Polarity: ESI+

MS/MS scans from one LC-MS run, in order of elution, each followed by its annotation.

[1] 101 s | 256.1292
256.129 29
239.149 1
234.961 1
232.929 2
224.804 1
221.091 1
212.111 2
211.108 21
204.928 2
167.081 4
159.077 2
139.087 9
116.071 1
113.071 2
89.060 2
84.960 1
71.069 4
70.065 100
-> The ion is C11H18N3O4+. Confidence 0.90.
Annotated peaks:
- m/z 70.065 C4H8N+
- m/z 139.087 C7H11N2O+
- m/z 167.081 C8H11N2O2+
- m/z 211.108 C10H15N2O3+
- m/z 256.129 C11H18N3O4+ precursor

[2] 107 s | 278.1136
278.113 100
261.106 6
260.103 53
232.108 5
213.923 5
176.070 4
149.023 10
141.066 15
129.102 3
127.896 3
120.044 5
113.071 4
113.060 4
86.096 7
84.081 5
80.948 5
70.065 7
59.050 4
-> The ion is C13H16N3O4+. Confidence 0.99.
Annotated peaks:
- m/z 59.050 C3H7O+
- m/z 70.065 C4H8N+
- m/z 84.081 C5H10N+
- m/z 86.096 C5H12N+
- m/z 113.060 C6H9O2+
- m/z 113.071 C5H9N2O+
- m/z 120.044 C7H6NO+
- m/z 141.066 C6H9N2O2+
- m/z 149.023 C8H5O3+
- m/z 176.070 C10H10NO2+
- m/z 232.108 C12H14N3O2+
- m/z 260.103 C13H14N3O3+
- m/z 278.113 C13H16N3O4+ precursor

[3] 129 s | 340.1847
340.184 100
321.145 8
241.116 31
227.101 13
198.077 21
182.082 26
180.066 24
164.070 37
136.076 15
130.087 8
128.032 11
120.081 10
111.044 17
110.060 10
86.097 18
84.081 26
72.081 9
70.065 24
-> Likely formula C14H27N3O5 ([M+Na]+, ion C14H27N3NaO5+). Confidence 0.92.
Annotated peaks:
- m/z 70.065 C4H8N+
- m/z 72.081 C4H10N+
- m/z 84.081 C5H10N+
- m/z 86.097 C5H12N+
- m/z 110.060 C6H8NO+
- m/z 111.044 C6H7O2+
- m/z 120.081 C8H10N+
- m/z 128.032 C3H7NNaO3+
- m/z 130.087 C6H12NO2+
- m/z 136.076 C8H10NO+
- m/z 164.070 C9H10NO2+
- m/z 180.066 C9H10NO3+
- m/z 182.082 C9H12NO3+
- m/z 198.077 C9H12NO4+
- m/z 227.101 C8H16N2NaO4+
- m/z 241.116 C9H18N2NaO4+
- m/z 340.184 C14H27N3NaO5+ precursor

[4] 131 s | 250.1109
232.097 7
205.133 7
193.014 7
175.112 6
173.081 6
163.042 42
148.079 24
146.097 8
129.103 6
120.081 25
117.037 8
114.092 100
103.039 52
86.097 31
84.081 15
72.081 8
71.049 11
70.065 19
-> Likely formula C10H19NO4S ([M+H]+, ion C10H20NO4S+). Confidence 0.80.
Annotated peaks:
- m/z 70.065 C4H8N+
- m/z 71.049 C4H7O+
- m/z 72.081 C4H10N+
- m/z 84.081 C5H10N+
- m/z 86.097 C5H12N+
- m/z 103.039 C4H7O3+
- m/z 114.092 C6H12NO+
- m/z 117.037 C5H9OS+
- m/z 120.081 C8H10N+
- m/z 146.097 C10H12N+
- m/z 148.079 C6H14NOS+
- m/z 163.042 C6H11O3S+
- m/z 173.081 C8H13O4+

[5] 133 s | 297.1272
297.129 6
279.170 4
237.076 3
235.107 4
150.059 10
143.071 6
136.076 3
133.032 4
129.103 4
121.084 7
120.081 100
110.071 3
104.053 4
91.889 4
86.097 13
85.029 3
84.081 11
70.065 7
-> Level 3: C14H20N2O3S | [M+H]+ | H-Phe-Met-OH or isomer | CSCCC(NC(=O)C(N)Cc1ccccc1)C(=O)O.
Annotated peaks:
- m/z 70.065 C4H8N+
- m/z 84.081 C5H10N+
- m/z 86.097 C5H12N+
- m/z 104.053 C4H10NS+
- m/z 120.081 C8H10N+
- m/z 133.032 C5H9O2S+
- m/z 136.076 C8H10NO+
- m/z 150.059 C5H12NO2S+
- m/z 297.129 C14H21N2O3S+ precursor

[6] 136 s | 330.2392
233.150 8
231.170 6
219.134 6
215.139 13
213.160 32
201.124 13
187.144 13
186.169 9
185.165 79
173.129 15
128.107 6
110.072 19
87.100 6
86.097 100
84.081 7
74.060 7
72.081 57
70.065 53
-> Likely formula C16H31N3O4 ([M+H]+, ion C16H32N3O4+). Confidence 0.96.
Annotated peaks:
- m/z 70.065 C4H8N+
- m/z 72.081 C4H10N+
- m/z 74.060 C3H8NO+
- m/z 84.081 C5H10N+
- m/z 86.097 C5H12N+
- m/z 110.072 C5H8N3+
- m/z 128.107 C7H14NO+
- m/z 173.129 C8H17N2O2+
- m/z 185.165 C10H21N2O+
- m/z 187.144 C9H19N2O2+
- m/z 201.124 C9H17N2O3+
- m/z 213.160 C11H21N2O2+
- m/z 215.139 C10H19N2O3+
- m/z 219.134 C9H19N2O4+
- m/z 231.170 C11H23N2O3+
- m/z 233.150 C10H21N2O4+

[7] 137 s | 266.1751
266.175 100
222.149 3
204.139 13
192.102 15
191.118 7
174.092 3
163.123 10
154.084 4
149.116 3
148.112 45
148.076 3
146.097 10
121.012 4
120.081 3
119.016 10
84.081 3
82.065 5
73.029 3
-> The ion is C15H24NO3+. Confidence 0.99.
Annotated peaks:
- m/z 73.029 C3H5O2+
- m/z 82.065 C5H8N+
- m/z 84.081 C5H10N+
- m/z 120.081 C8H10N+
- m/z 146.097 C10H12N+
- m/z 148.076 C9H10NO+
- m/z 148.112 C10H14N+
- m/z 192.102 C11H14NO2+
- m/z 204.139 C13H18NO+
- m/z 222.149 C13H20NO2+
- m/z 266.175 C15H24NO3+ precursor

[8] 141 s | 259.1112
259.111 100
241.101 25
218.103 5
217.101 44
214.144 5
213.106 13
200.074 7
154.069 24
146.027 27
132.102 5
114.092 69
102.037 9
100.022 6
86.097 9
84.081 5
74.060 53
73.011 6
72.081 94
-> Likely formula C11H18N2O3S ([M+H]+, ion C11H19N2O3S+). Confidence 0.73.
Annotated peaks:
- m/z 72.081 C4H10N+
- m/z 73.011 C3H5S+
- m/z 74.060 C3H8NO+
- m/z 84.081 C5H10N+
- m/z 86.097 C5H12N+
- m/z 100.022 C4H6NS+
- m/z 102.037 C4H8NS+
- m/z 114.092 C6H12NO+
- m/z 132.102 C6H14NO2+
- m/z 146.027 C5H8NO2S+
- m/z 154.069 C8H12NS+
- m/z 200.074 C9H14NO2S+
- m/z 213.106 C10H17N2OS+
- m/z 217.101 C9H17N2O2S+
- m/z 241.101 C11H17N2O2S+
- m/z 259.111 C11H19N2O3S+ precursor

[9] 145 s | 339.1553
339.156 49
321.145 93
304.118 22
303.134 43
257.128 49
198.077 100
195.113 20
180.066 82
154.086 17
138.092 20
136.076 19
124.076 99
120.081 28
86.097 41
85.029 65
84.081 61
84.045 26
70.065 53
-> Formula only (level 4): C16H22N2O6, [M+H]+.
Annotated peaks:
- m/z 70.065 C4H8N+
- m/z 84.045 C4H6NO+
- m/z 84.081 C5H10N+
- m/z 85.029 C4H5O2+
- m/z 86.097 C5H12N+
- m/z 120.081 C8H10N+
- m/z 124.076 C7H10NO+
- m/z 136.076 C8H10NO+
- m/z 138.092 C8H12NO+
- m/z 154.086 C8H12NO2+
- m/z 180.066 C9H10NO3+
- m/z 195.113 C10H15N2O2+
- m/z 198.077 C9H12NO4+
- m/z 257.128 C15H17N2O2+
- m/z 303.134 C16H19N2O4+
- m/z 304.118 C16H18NO5+
- m/z 321.145 C16H21N2O5+
- m/z 339.156 C16H23N2O6+ precursor

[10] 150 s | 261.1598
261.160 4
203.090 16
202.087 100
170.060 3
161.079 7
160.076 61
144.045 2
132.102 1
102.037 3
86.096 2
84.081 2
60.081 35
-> The ion is C15H21N2O2+. Likely class: Carboxylic acids and derivatives. Confidence 1.00.
Annotated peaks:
- m/z 60.081 C3H10N+
- m/z 160.076 C10H10NO+
- m/z 202.087 C12H12NO2+
- m/z 261.160 C15H21N2O2+ precursor

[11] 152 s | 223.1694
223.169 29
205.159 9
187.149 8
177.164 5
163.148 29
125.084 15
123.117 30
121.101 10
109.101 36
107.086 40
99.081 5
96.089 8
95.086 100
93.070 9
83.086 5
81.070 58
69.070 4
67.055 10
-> The ion is C14H23O2+. Confidence 1.00.
Annotated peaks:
- m/z 67.055 C5H7+
- m/z 69.070 C5H9+
- m/z 81.070 C6H9+
- m/z 83.086 C6H11+
- m/z 93.070 C7H9+
- m/z 95.086 C7H11+
- m/z 99.081 C6H11O+
- m/z 107.086 C8H11+
- m/z 109.101 C8H13+
- m/z 121.101 C9H13+
- m/z 123.117 C9H15+
- m/z 163.148 C12H19+
- m/z 177.164 C13H21+
- m/z 187.149 C14H19+
- m/z 205.159 C14H21O+
- m/z 223.169 C14H23O2+ precursor

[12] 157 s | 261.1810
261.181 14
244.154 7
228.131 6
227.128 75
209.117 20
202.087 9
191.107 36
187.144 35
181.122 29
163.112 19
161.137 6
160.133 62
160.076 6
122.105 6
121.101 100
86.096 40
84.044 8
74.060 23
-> The ion is C12H25N2O4+. Confidence 0.96.
Annotated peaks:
- m/z 74.060 C3H8NO+
- m/z 84.044 C4H6NO+
- m/z 86.096 C5H12N+
- m/z 121.101 C9H13+
- m/z 160.133 C8H18NO2+
- m/z 163.112 C11H15O+
- m/z 181.122 C11H17O2+
- m/z 187.144 C9H19N2O2+
- m/z 244.154 C12H22NO4+
- m/z 261.181 C12H25N2O4+ precursor

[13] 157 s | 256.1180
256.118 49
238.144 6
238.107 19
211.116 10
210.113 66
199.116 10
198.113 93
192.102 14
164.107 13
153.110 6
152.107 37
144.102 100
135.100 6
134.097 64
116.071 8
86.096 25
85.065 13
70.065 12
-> Likely formula C12H17NO5 ([M+H]+, ion C12H18NO5+). Confidence 0.93.
Annotated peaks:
- m/z 70.065 C4H8N+
- m/z 85.065 C5H9O+
- m/z 86.096 C5H12N+
- m/z 116.071 C5H10NO2+
- m/z 134.097 C9H12N+
- m/z 144.102 C7H14NO2+
- m/z 152.107 C9H14NO+
- m/z 164.107 C10H14NO+
- m/z 192.102 C11H14NO2+
- m/z 198.113 C10H16NO3+
- m/z 210.113 C11H16NO3+
- m/z 238.107 C12H16NO4+
- m/z 256.118 C12H18NO5+ precursor

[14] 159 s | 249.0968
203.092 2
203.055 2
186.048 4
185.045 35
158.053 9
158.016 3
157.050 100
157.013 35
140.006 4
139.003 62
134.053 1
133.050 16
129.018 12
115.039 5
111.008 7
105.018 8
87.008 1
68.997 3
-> Likely formula C10H16O7 ([M+H]+, ion C10H17O7+). Confidence 1.00.
Annotated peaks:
- m/z 105.018 C3H5O4+
- m/z 111.008 C5H3O3+
- m/z 115.039 C5H7O3+
- m/z 129.018 C5H5O4+
- m/z 133.050 C5H9O4+
- m/z 157.050 C7H9O4+
- m/z 185.045 C8H9O5+
Ranked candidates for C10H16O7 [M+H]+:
- 0.30 5-ethoxy-3-ethoxycarbonyl-3-hydroxy-5-oxopentanoic acid, CCOC(=O)CC(O)(CC(=O)O)C(=O)OCC
- 0.29 CCOC(=O)CC(O)(CC(=O)OCC)C(=O)O
- 0.05 2-ethoxy-2-(2-ethoxy-2-oxoethyl)butanedioic acid, CCOC(=O)CC(CC(=O)O)(OCC)C(=O)O
- 0.36 other

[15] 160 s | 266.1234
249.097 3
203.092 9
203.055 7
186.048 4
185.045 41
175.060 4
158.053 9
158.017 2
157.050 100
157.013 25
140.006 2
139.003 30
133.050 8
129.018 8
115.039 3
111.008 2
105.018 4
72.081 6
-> Likely formula C10H16O7 ([M+NH4]+, ion C10H20NO7+). Likely class: Carboxylic acids and derivatives. Confidence 1.00.
Annotated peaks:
- m/z 105.018 C3H5O4+
- m/z 129.018 C5H5O4+
- m/z 133.050 C5H9O4+
- m/z 157.050 C7H9O4+
- m/z 185.045 C8H9O5+
- m/z 203.055 C8H11O6+
- m/z 203.092 C9H15O5+
Ranked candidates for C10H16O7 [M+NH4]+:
- 0.24 CCOC(=O)CC(O)(CC(=O)OCC)C(=O)O
- 0.18 5-ethoxy-3-ethoxycarbonyl-3-hydroxy-5-oxopentanoic acid, CCOC(=O)CC(O)(CC(=O)O)C(=O)OCC
- 0.04 2-ethoxy-3-(2-ethoxy-2-oxoethyl)butanedioic acid, CCOC(=O)CC(C(=O)O)C(OCC)C(=O)O
- 0.03 2-ethoxy-2-(2-ethoxy-2-oxoethyl)butanedioic acid, CCOC(=O)CC(CC(=O)O)(OCC)C(=O)O
- 0.51 other

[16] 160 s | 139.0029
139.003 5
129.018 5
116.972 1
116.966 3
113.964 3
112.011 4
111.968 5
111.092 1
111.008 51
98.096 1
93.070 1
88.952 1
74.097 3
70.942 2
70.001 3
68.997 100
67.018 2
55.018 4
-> The ion is C6H3O4+. May be an in-source fragment. Confidence 0.98.
Annotated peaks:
- m/z 55.018 C3H3O+
- m/z 68.997 C3HO2+
- m/z 111.008 C5H3O3+
- m/z 139.003 C6H3O4+ precursor

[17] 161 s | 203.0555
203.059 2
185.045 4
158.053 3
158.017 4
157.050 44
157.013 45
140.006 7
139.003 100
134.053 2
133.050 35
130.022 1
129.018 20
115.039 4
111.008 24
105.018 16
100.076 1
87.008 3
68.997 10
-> Likely formula C8H10O6 ([M+H]+, ion C8H11O6+). Confidence 0.95.
Annotated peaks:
- m/z 68.997 C3HO2+
- m/z 105.018 C3H5O4+
- m/z 111.008 C5H3O3+
- m/z 115.039 C5H7O3+
- m/z 129.018 C5H5O4+
- m/z 133.050 C5H9O4+
- m/z 157.013 C6H5O5+
- m/z 157.050 C7H9O4+
- m/z 185.045 C8H9O5+
Ranked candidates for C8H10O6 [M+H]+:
- 0.24 Ethyl aconitate, CCOC(=O)C=C(CC(=O)O)C(=O)O
- 0.05 3-ethoxycarbonylpent-2-enedioic acid, CCOC(=O)C(=CC(=O)O)CC(=O)O
- 0.05 CCOC(=O)CC(=O)CC(=O)C(=O)O (in silico)
- 0.03 2-(3-ethoxy-3-oxopropylidene)propanedioic acid, CCOC(=O)CC=C(C(=O)O)C(=O)O
- 0.63 other

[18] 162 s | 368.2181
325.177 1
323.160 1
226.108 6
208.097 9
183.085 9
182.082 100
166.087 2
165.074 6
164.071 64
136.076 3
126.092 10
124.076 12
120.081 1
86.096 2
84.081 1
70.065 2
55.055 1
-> Best ion formula, uncertain: C18H30N3O5+. Another ion of the same compound would help confirm this. Confidence 0.88.
Annotated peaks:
- m/z 124.076 C7H10NO+
- m/z 126.092 C7H12NO+
- m/z 164.071 C9H10NO2+
- m/z 182.082 C9H12NO3+
- m/z 208.097 C11H14NO3+
- m/z 226.108 C11H16NO4+

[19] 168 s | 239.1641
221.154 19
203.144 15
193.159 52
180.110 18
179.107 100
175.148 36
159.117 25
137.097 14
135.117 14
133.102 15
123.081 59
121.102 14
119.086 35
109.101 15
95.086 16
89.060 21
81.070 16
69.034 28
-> Likely formula C14H22O3 ([M+H]+, ion C14H23O3+). Confidence 0.92.
Annotated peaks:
- m/z 69.034 C4H5O+
- m/z 81.070 C6H9+
- m/z 95.086 C7H11+
- m/z 109.101 C8H13+
- m/z 119.086 C9H11+
- m/z 121.102 C9H13+
- m/z 123.081 C8H11O+
- m/z 133.102 C10H13+
- m/z 135.117 C10H15+
- m/z 137.097 C9H13O+
- m/z 159.117 C12H15+
- m/z 175.148 C13H19+
- m/z 179.107 C11H15O2+
- m/z 193.159 C13H21O+
- m/z 203.144 C14H19O+
- m/z 221.154 C14H21O2+

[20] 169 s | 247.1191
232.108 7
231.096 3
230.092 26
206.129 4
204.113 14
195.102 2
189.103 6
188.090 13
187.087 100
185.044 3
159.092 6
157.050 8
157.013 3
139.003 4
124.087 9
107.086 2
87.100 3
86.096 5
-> Likely formula C12H14N4O2 ([M+H]+, ion C12H15N4O2+). Confidence 0.83.
Annotated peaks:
- m/z 124.087 C6H10N3+
- m/z 159.092 C10H11N2+
- m/z 187.087 C11H11N2O+
- m/z 189.103 C11H13N2O+
- m/z 204.113 C11H14N3O+
- m/z 230.092 C12H12N3O2+
Ranked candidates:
- 0.14 2-amino-N-carbamoyl-3-(1H-indol-3-yl)propanamide, NC(=O)NC(=O)C(N)Cc1c[nH]c2ccccc12 as [M+H]+
- 0.09 2-imino-5-(1H-indol-3-ylmethyl)-5H-1,3-oxazol-4-ol, N=C1N=C(O)C(Cc2c[nH]c3ccccc23)O1 as [M+NH4]+
- 0.77 other

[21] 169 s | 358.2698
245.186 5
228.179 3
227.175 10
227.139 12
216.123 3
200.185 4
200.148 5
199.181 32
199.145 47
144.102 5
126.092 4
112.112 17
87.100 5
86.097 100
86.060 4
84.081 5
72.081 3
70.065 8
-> Likely formula C18H35N3O4 ([M+H]+, ion C18H36N3O4+). Confidence 0.97.
Annotated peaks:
- m/z 70.065 C4H8N+
- m/z 84.081 C5H10N+
- m/z 86.097 C5H12N+
- m/z 112.112 C7H14N+
- m/z 126.092 C7H12NO+
- m/z 144.102 C7H14NO2+
- m/z 199.145 C10H19N2O2+
- m/z 199.181 C11H23N2O+
- m/z 227.139 C11H19N2O3+
- m/z 227.175 C12H23N2O2+
- m/z 245.186 C12H25N2O3+
Ranked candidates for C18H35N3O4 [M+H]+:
- 0.13 Leu-leu-leu, CC(C)CC(N)C(=O)NC(CC(C)C)C(=O)NC(CC(C)C)C(=O)O
- 0.87 other

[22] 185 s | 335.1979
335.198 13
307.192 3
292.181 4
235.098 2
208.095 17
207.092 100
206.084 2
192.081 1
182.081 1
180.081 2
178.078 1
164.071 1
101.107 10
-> Likely formula C19H22N6 ([M+H]+, ion C19H23N6+). Confidence 0.98.
Annotated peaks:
- m/z 101.107 C5H13N2+
- m/z 207.092 C14H11N2+
- m/z 335.198 C19H23N6+ precursor
Ranked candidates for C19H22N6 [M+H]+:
- 0.29 CCCCC(N)=NCc1ccc(-c2ccccc2-c2nn[nH]n2)cc1
- 0.17 CN1CCN(Cc2ccc(-c3ccccc3-c3nn[nH]n3)cc2)CC1
- 0.54 other

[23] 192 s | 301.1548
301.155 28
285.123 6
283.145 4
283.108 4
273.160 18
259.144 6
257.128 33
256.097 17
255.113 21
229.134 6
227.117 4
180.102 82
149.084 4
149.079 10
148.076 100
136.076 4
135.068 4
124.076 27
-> The ion is C17H21N2O3+. Confidence 1.00.
Annotated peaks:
- m/z 124.076 C7H10NO+
- m/z 136.076 C8H10NO+
- m/z 148.076 C9H10NO+
- m/z 180.102 C10H14NO2+
- m/z 229.134 C14H17N2O+
- m/z 255.113 C15H15N2O2+
- m/z 256.097 C15H14NO3+
- m/z 257.128 C15H17N2O2+
- m/z 259.144 C15H19N2O2+
- m/z 273.160 C16H21N2O2+
- m/z 285.123 C16H17N2O3+
- m/z 301.155 C17H21N2O3+ precursor

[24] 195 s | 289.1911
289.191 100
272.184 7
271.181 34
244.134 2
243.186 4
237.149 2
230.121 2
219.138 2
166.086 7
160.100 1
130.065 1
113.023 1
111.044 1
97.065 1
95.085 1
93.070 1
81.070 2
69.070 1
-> The ion is C17H25N2O2+. Confidence 0.96.
Annotated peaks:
- m/z 69.070 C5H9+
- m/z 81.070 C6H9+
- m/z 130.065 C9H8N+
- m/z 166.086 C9H12NO2+
- m/z 219.138 C14H19O2+
- m/z 243.186 C16H23N2+
- m/z 244.134 C15H18NO2+
- m/z 271.181 C17H23N2O+
- m/z 289.191 C17H25N2O2+ precursor

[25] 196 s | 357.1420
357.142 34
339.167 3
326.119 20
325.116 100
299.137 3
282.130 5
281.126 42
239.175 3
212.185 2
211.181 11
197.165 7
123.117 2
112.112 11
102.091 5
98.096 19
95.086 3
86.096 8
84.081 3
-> The ion is C17H22N2NaO5+. Another ion of the same compound would help confirm this. Confidence 0.97.
Annotated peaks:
- m/z 86.096 C5H12N+
- m/z 98.096 C6H12N+
- m/z 102.091 C5H12NO+
- m/z 112.112 C7H14N+
- m/z 281.126 C15H18N2NaO2+
- m/z 325.116 C16H18N2NaO4+
- m/z 357.142 C17H22N2NaO5+ precursor

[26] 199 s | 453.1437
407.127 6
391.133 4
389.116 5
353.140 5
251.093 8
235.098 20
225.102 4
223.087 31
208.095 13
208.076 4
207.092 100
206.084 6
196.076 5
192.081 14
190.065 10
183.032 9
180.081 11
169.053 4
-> Likely formula C22H21ClN6O3 ([M+H]+, ion C22H22ClN6O3+). Confidence 0.93.
Annotated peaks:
- m/z 169.053 C8H10ClN2+
- m/z 180.081 C13H10N+
- m/z 183.032 C8H8ClN2O+
- m/z 190.065 C14H8N+
- m/z 192.081 C14H10N+
- m/z 196.076 C13H10NO+
- m/z 207.092 C14H11N2+
- m/z 223.087 C14H11N2O+
- m/z 225.102 C14H13N2O+
- m/z 235.098 C14H11N4+
- m/z 251.093 C14H11N4O+
- m/z 353.140 C22H17N4O+

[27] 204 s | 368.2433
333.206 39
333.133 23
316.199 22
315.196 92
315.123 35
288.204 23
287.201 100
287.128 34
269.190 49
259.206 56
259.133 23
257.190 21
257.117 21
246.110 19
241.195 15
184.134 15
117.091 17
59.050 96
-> Likely formula C20H30O5 ([M+NH4]+, ion C20H34NO5+). Confidence 0.98.
Annotated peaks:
- m/z 59.050 C3H7O+
- m/z 117.091 C6H13O2+
- m/z 184.134 C10H18NO2+
- m/z 241.195 C18H25+
- m/z 257.190 C18H25O+
- m/z 259.206 C18H27O+
- m/z 269.190 C19H25O+
- m/z 287.201 C19H27O2+
- m/z 315.196 C20H27O3+
- m/z 333.206 C20H29O4+

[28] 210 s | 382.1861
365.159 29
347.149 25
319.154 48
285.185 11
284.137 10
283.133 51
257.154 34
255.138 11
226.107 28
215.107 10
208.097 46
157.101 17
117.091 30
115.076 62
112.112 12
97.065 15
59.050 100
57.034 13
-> The ion is C19H28NO7+. Confidence 1.00.
Annotated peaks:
- m/z 57.034 C3H5O+
- m/z 59.050 C3H7O+
- m/z 97.065 C6H9O+
- m/z 115.076 C6H11O2+
- m/z 117.091 C6H13O2+
- m/z 157.101 C12H13+
- m/z 208.097 C11H14NO3+
- m/z 215.107 C14H15O2+
- m/z 226.107 C11H16NO4+
- m/z 255.138 C17H19O2+
- m/z 257.154 C17H21O2+
- m/z 283.133 C18H19O3+
- m/z 319.154 C18H23O5+
- m/z 347.149 C19H23O6+
- m/z 365.159 C19H25O7+

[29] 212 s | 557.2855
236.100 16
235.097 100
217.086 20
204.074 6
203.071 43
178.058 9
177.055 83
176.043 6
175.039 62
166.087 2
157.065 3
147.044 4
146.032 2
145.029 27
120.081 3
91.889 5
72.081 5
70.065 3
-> The ion is C30H41N2O8+. Confidence 0.91.
Annotated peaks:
- m/z 72.081 C4H10N+
- m/z 145.029 C9H5O2+
- m/z 175.039 C10H7O3+
- m/z 177.055 C10H9O3+
- m/z 203.071 C12H11O3+
- m/z 217.086 C13H13O3+
- m/z 235.097 C13H15O4+
